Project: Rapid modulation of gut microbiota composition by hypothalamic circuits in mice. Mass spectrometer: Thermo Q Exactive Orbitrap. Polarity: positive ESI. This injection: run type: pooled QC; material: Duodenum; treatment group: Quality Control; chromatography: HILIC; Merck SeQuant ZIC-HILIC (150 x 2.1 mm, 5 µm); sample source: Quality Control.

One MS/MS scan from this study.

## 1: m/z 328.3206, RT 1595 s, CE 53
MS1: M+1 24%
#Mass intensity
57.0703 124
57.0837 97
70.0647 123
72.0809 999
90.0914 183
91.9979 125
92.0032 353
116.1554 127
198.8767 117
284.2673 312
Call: C20H42NO2+; most likely C20H41NO2 as [M+H]+. No structure assigned. Likely class: Fatty Acyls.
Peak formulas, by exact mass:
  57.0703: C4H9+
  70.0647: C4H8N+
  72.0809: C4H10N+
  90.0914: C4H12NO+
Possible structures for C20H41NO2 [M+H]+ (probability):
  1-(dimethylamino)ethyl hexadecanoate, CCCCCCCCCCCCCCCC(=O)OC(C)N(C)C: 0.10
  N-ethyl-N-(2-hydroxyethyl)hexadecanamide, CCCCCCCCCCCCCCCC(=O)N(CC)CCO: 0.05
  not listed: 0.85
